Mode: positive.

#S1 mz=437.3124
69.071|0.046 [C5H9+] 96.081|0.055 [C6H10N+] 98.061|0.102 [C5H8NO+] 110.060|0.087 [C6H8NO+] 114.092|0.918 [C6H12NO+] 131.118|0.122 [C6H15N2O+] 152.107|0.861 [C9H14NO+] 166.123|0.055 [C10H16NO+] 176.107|0.255 [C11H14NO+] 193.134|0.128 [C11H17N2O+] 194.118|1.000 [C11H16NO2+] 226.191|0.110 [C12H24N3O+] 227.175|0.323 [C12H23N2O2+] 228.159|0.141 [C12H22NO3+] 244.202|0.155 [C12H26N3O2+] 306.217|0.070 307.201|0.046 420.286|0.045 [C23H38N3O4+ (NH3 lost)] 437.313|0.226 [C23H41N4O4+ precursor]
Best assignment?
Tentative composition C23H41N4O4+. RT = 220 s

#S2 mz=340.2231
69.071|0.054 [C5H9+] 96.081|1.000 [C6H10N+] 97.029|0.061 [C5H5O2+] 114.092|0.422 [C6H12NO+] 131.118|0.103 [C6H15N2O+] 209.128|0.057 [C11H17N2O2+] 210.112|0.517 [C11H16NO3+] 340.222|0.069 [C17H30N3O4+ precursor]
Which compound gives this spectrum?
Composition C17H30N3O4+; not identified further. RT = 205 s

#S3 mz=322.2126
69.071|0.237 [C5H9+] 96.045|0.167 [C5H6NO+] 114.092|0.316 [C6H12NO+] 131.118|0.053 [C6H15N2O+] 164.107|0.091 [C10H14NO+] 191.118|0.199 [C11H15N2O+] 192.102|1.000 [C11H14NO2+] 227.175|0.072 [C12H23N2O2+ (C5H5NO lost)] 322.210|0.127 [C17H28N3O3+ precursor]
Best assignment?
Composition C17H28N3O3+; not identified further. RT = 195 s

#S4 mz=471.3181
96.081|0.079 [C6H10N+] 114.092|1.000 [C6H12NO+] 131.118|0.077 [C6H15N2O+] 214.144|0.045 [C11H20NO3+] 226.191|0.045 [C12H24N3O+] 227.175|0.242 [C12H23N2O2+] 228.160|0.158 [C12H22NO3+] 244.202|0.086 [C12H26N3O2+] 327.228|0.048 340.260|0.143 [C18H34N3O3+] 341.245|0.043 [C18H33N2O4+] 453.307|0.060 [C23H41N4O5+ (H2O lost)]
Annotation?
Ion C23H43N4O6+, likely [M+H]+ of C23H42N4O6; structure open. Likely class: Fatty Acyls. RT = 206 s.
Ranked candidates for C23H42N4O6 [M+H]+: 10% NC(=O)CCCCCNC(=O)CCCCCNC(=O)CCCCCNC(=O)CCCC(=O)O (in silico) | 90% not listed

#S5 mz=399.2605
69.070|0.086 [C5H9+] 74.097|0.368 [C4H12N+] 96.081|0.176 [C6H10N+] 97.065|0.044 [C6H9O+] 111.044|0.050 [C6H7O2+] 114.092|0.876 [C6H12NO+] 128.070|0.058 [C6H10NO2+] 159.113|0.044 [C7H15N2O2+] 209.165|0.130 [C12H21N2O+] 227.175|0.120 [C12H23N2O2+] 228.159|0.061 247.096|0.046 255.170|1.000 [C13H23N2O3+] 272.196|0.073
Annotation?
Composition C19H35N4O5+; not identified further. RT = 197 s

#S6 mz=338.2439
67.055|0.043 [C5H7+] 69.071|0.203 [C5H9+] 74.097|0.053 [C4H12N+] 79.055|0.042 [C6H7+] 84.081|0.056 [C5H10N+] 95.050|0.314 [C6H7O+] 96.081|1.000 [C6H10N+] 97.066|0.046 [C6H9O+] 111.092|0.056 [C6H11N2+] 112.076|0.267 [C6H10NO+] 113.108|0.170 [C6H13N2+] 114.092|0.939 [C6H12NO+] 115.075|0.057 [C6H11O2+] 131.118|0.107 [C6H15N2O+] 149.060|0.060 [C9H9O2+] 180.139|0.049 [C11H18NO+] 189.139|0.053 [C12H17N2+] 190.123|0.088 [C12H16NO+] 207.149|0.374 [C12H19N2O+] 208.133|0.694 [C12H18NO2+] 209.164|0.087 [C12H21N2O+] 218.028|0.043 225.160|0.152 [C12H21N2O2+] 227.175|0.200 [C12H23N2O2+] 228.160|0.082 [C12H22NO3+] 320.233|0.256 321.218|0.089 [C18H29N2O3+ (NH3 lost)] 338.244|0.648 [C18H32N3O3+ precursor]
Which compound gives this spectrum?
Composition C18H32N3O3+; not identified further. RT = 195 s

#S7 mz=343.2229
67.055|0.050 [C5H7+] 95.050|0.055 [C6H7O+] 96.081|0.061 [C6H10N+] 100.076|0.221 [C5H10NO+] 101.060|0.057 [C5H9O2+] 114.092|1.000 [C6H12NO+] 118.086|0.066 [C5H12NO2+] 208.133|0.145 [C12H18NO2+] 214.143|0.098 [C11H20NO3+] 231.171|0.041 [C11H23N2O3+] 325.211|0.053
What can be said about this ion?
Ion C17H31N2O5+, likely [M+H]+ of C17H30N2O5; structure open. Likely class: Fatty Acyls. RT = 198 s

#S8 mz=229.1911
57.071|0.064 [C4H9+] 58.029|0.051 [C2H4NO+] 71.086|0.042 [C5H11+] 85.065|0.059 [C5H9O+] 114.092|1.000 [C6H12NO+] 127.123|0.057 [C7H15N2+] 128.107|0.876 [C7H14NO+] 145.134|0.509 [C7H17N2O+ (C5H8O lost)] 229.191|0.106 [C12H25N2O2+ precursor]
What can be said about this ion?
Ion C12H25N2O2+, likely [M+H]+ of C12H24N2O2; structure open. RT = 224 s

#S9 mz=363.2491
57.071|0.104 [C4H9+] 74.097|1.000 [C4H12N+] 83.049|0.076 [C5H7O+] 114.092|0.294 [C6H12NO+] 145.100|0.061 169.101|0.056 [C13H13+] 183.117|0.058 [C14H15+] 185.096|0.071 [C13H13O+] 197.096|0.072 [C14H13O+] 199.113|0.083 [C14H15O+] 211.112|0.068 215.069|0.059 215.106|0.057 219.135|0.181 [C9H19N2O4+] 227.107|0.085 229.122|0.069 239.106|0.057 240.122|0.300 243.101|0.088 253.122|0.072 254.138|0.098 257.117|0.066 271.099|0.057 271.131|0.079 285.114|0.067 299.129|0.064 317.139|0.097 345.137|0.099
Which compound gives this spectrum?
Composition C17H35N2O6+; not identified further. This ion alone may not settle the call. RT = 212 s

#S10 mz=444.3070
57.071|0.090 [C4H9+] 69.071|0.050 [C5H9+] 74.097|0.856 [C4H12N+] 83.050|0.047 [C5H7O+] 96.081|0.158 [C6H10N+] 100.076|0.290 [C5H10NO+] 113.108|0.062 [C6H13N2+] 114.092|1.000 [C6H12NO+] 118.086|0.099 [C5H12NO2+] 152.108|0.080 [C9H14NO+] 194.118|0.095 [C11H16NO2+] 195.121|0.091 195.148|0.049 209.166|0.061 [C12H21N2O+] 213.161|0.069 [C11H21N2O2+] 214.144|0.523 [C11H20NO3+] 218.971|0.208 227.175|0.074 228.159|0.119 [C12H22NO3+] 231.169|0.219 286.078|0.045 327.227|0.351 344.255|0.314 [C17H34N3O4+] 353.225|0.073 426.296|0.535 [C22H40N3O5+ (H2O lost)]
Annotation?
Composition C22H42N3O6+; not identified further. RT = 212 s

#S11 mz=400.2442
69.071|0.053 [C5H9+] 96.081|0.127 [C6H10N+] 114.092|1.000 [C6H12NO+] 159.113|0.044 [C7H15N2O2+] 209.165|0.096 [C12H21N2O+] 227.175|0.059 [C12H23N2O2+] 228.159|0.137 [C12H22NO3+] 255.170|0.586 [C13H23N2O3+]
Best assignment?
Composition C19H34N3O6+; not identified further. This ion alone may not settle the call. RT = 229 s

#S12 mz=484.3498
96.081|0.107 [C6H10N+] 100.076|0.045 [C5H10NO+] 114.092|1.000 [C6H12NO+] 128.071|0.108 [C6H10NO2+] 131.118|0.072 [C6H15N2O+] 209.165|0.083 [C12H21N2O+] 226.192|0.048 [C12H24N3O+] 227.175|0.470 [C12H23N2O2+] 228.159|0.074 [C12H22NO3+] 244.202|0.093 [C12H26N3O2+] 340.260|0.491 [C18H34N3O3+] 357.286|0.123 [C18H37N4O3+] 467.323|0.086 [C24H43N4O5+ (NH3 lost)] 484.349|0.061 [C24H46N5O5+ precursor]
Which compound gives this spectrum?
Composition C24H46N5O5+; not identified further. RT = 195 s

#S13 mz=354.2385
83.050|0.061 [C5H7O+] 96.081|0.088 [C6H10N+] 111.044|0.046 [C6H7O2+] 114.092|1.000 [C6H12NO+] 131.118|0.089 [C6H15N2O+] 206.118|0.093 [C12H16NO2+] 223.144|0.043 [C12H19N2O2+] 224.128|0.251 [C12H18NO3+] 227.175|0.063 [C12H23N2O2+] 270.181|0.043 [C13H24N3O3+ (C5H8O lost)] 336.228|0.061 337.212|0.044 354.239|0.238 [C18H32N3O4+ precursor]
Annotation?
Composition C18H32N3O4+; not identified further. RT = 203 s

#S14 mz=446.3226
74.097|0.047 [C4H12N+] 114.092|0.757 [C6H12NO+] 132.102|0.055 [C6H14NO2+] 228.159|1.000 [C12H22NO3+] 245.186|0.043 [C12H25N2O3+] 355.223|0.161 373.233|0.135 [C18H33N2O6+ (C4H11N lost)]
Which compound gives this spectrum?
Ion C22H44N3O6+, likely [M+NH4]+ of C22H40N2O6; structure open. RT = 227 s.
Ranked candidates for C22H40N2O6 [M+NH4]+: 14% CC(C)(C)OC(=O)CCCCC(=O)NCCCCCC(=O)NCCCCCC(=O)O (in silico) | 86% not listed

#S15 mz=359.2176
69.071|0.056 [C5H9+] 96.081|0.046 [C6H10N+] 100.076|0.829 [C5H10NO+] 101.060|0.125 [C5H9O2+] 114.092|0.945 [C6H12NO+] 118.087|0.109 [C5H12NO2+] 214.144|1.000 [C11H20NO3+] 223.144|0.042 [C12H19N2O2+] 231.170|0.058 [C11H23N2O3+]
What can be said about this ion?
Ion C17H31N2O6+, likely [M+H]+ of C17H30N2O6; structure open. Likely class: Carboxylic acids and derivatives. RT = 199 s.
Ranked candidates for C17H30N2O6 [M+H]+: 17% O=C(O)CCCCNC(=O)CCCCCNC(=O)CCCCC(=O)O (in silico) | 83% not listed

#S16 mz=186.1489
55.935|0.107 57.071|0.255 [C4H9+] 67.055|0.229 [C5H7+] 69.070|0.047 [C5H9+] 74.097|0.682 [C4H12N+] 84.081|0.722 [C5H10N+] 85.065|1.000 [C5H9O+] 102.092|0.253 [C5H12NO+ (C5H8O lost)] 105.935|0.048 113.060|0.078 [C6H9O2+ (C4H11N lost)] 123.945|0.041 128.951|0.047 140.951|0.085 144.983|0.043 146.961|0.040 163.941|0.057 181.951|0.057 186.149|0.138 [C10H20NO2+ precursor]
What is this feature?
Composition C10H20NO2+; not identified further. RT = 226 s

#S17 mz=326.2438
69.071|0.088 [C5H9+] 95.050|0.085 [C6H7O+] 96.081|0.134 [C6H10N+] 111.092|0.073 [C6H11N2+] 112.076|0.332 [C6H10NO+] 113.108|0.062 [C6H13N2+] 114.092|0.493 [C6H12NO+] 131.118|0.319 [C6H15N2O+] 196.134|0.045 [C11H18NO2+] 207.149|0.058 [C12H19N2O+] 208.133|0.362 [C12H18NO2+] 224.176|0.206 [C12H22N3O+] 225.160|1.000 [C12H21N2O2+] 242.187|0.114 [C12H24N3O2+ (C5H8O lost)]
Best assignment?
Tentative composition C17H32N3O3+. RT = 217 s

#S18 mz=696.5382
69.070|0.033 [C5H9+] 75.101|0.026 96.082|0.147 [C6H10N+] 113.108|0.069 [C6H13N2+] 114.092|0.572 [C6H12NO+] 131.117|0.040 [C6H15N2O+] 209.165|0.220 [C12H21N2O+] 226.190|0.071 227.176|0.258 [C12H23N2O2+] 228.160|0.087 [C12H22NO3+] 230.909|0.031 244.202|0.044 [C12H26N3O2+] 296.784|0.030 322.250|0.114 [C18H32N3O2+] 339.276|0.053 [C18H35N4O2+] 340.260|0.098 [C18H34N3O3+] 341.240|0.033 [C13H33N4O6+] 357.286|0.081 [C18H37N4O3+] 435.335|0.060 [C24H43N4O3+] 453.344|0.054 [C24H45N4O4+] 470.369|0.045 565.441|0.043 566.426|0.042 583.454|0.124 612.468|0.036 658.813|0.034 678.532|0.046 696.537|1.000 [C36H70N7O6+ precursor]
Which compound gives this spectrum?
Ion C36H70N7O6+, likely [M+H]+ of C36H69N7O6; structure open. RT = 202 s.
Ranked candidates: 19% NCCCCCC(=O)NCCCCCC(=O)NCCCCCC(=O)NCCCCCC(=O)NCCCCCC(=O)NCCCCCC(N)=O as [M+H]+ (in silico) | 3% O=C1CCCCCNC(=O)CCCCCNC(=O)CCCCCNC(=O)CCCCCNC(=O)CCCCCNC(=O)CCCCCN1 as [M+NH4]+ | 78% not listed

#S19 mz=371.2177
112.076|0.224 [C6H10NO+] 114.092|0.564 [C6H12NO+] 126.092|0.044 [C7H12NO+] 130.086|0.208 [C6H12NO2+] 208.133|0.043 [C12H18NO2+] 226.144|1.000 [C12H20NO3+] 243.170|0.072 [C12H23N2O3+] 353.207|0.082 [C18H29N2O5+ (H2O lost)] 371.218|0.043 [C18H31N2O6+ precursor]
What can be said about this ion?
Composition C18H31N2O6+; not identified further. RT = 199 s

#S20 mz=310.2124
74.097|0.129 [C4H12N+] 84.045|0.172 [C4H6NO+] 96.045|0.156 [C5H6NO+] 96.081|0.043 [C6H10N+] 114.092|0.417 [C6H12NO+] 119.085|0.041 [C9H11+] 131.118|0.120 [C6H15N2O+] 152.107|0.637 [C9H14NO+] 161.196|0.045 162.091|0.227 [C10H12NO+] 179.118|0.063 [C10H15N2O+] 180.102|1.000 [C10H14NO2+] 194.117|0.048 [C11H16NO2+] 221.129|0.120 [C12H17N2O2+ (C4H11NO lost)] 264.122|0.064 278.103|0.044 292.117|0.049
What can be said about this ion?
Composition C16H28N3O3+; not identified further. RT = 202 s

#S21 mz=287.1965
90.055|0.118 114.092|1.000 [C6H12NO+] 168.102|0.040 [C9H14NO2+] 185.129|0.052 [C9H17N2O2+] 186.113|0.227 203.139|0.111 [C9H19N2O3+ (C5H8O lost)] 269.186|0.050
Which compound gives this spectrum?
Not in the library, but it fragments like a known compound (CCCCC(=O)NCCCCCC(=O)O) offset by +71.0371 = +C3H5NO. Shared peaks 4, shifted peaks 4. Ion C14H27N2O4+, neutral C14H26N2O4. Treat the relationship as a lead only. RT = 226 s

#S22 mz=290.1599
71.050|0.075 [C4H7O+] 74.097|0.090 [C4H12N+] 96.081|0.155 [C6H10N+] 99.044|0.144 [C5H7O2+] 109.029|0.102 [C6H5O2+] 113.060|0.082 [C6H9O2+] 114.092|1.000 [C6H12NO+] 127.039|0.089 [C6H7O3+] 141.055|0.083 [C7H9O3+] 240.123|0.457 [C12H18NO4+ (CH6O2 lost)] 254.139|0.174 [C13H20NO4+ (2 H2O lost)]
What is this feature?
Composition C13H24NO6+; not identified further. RT = 212 s

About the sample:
Source given for the study: environmental samples
MS platform: Q Exactive
Preparation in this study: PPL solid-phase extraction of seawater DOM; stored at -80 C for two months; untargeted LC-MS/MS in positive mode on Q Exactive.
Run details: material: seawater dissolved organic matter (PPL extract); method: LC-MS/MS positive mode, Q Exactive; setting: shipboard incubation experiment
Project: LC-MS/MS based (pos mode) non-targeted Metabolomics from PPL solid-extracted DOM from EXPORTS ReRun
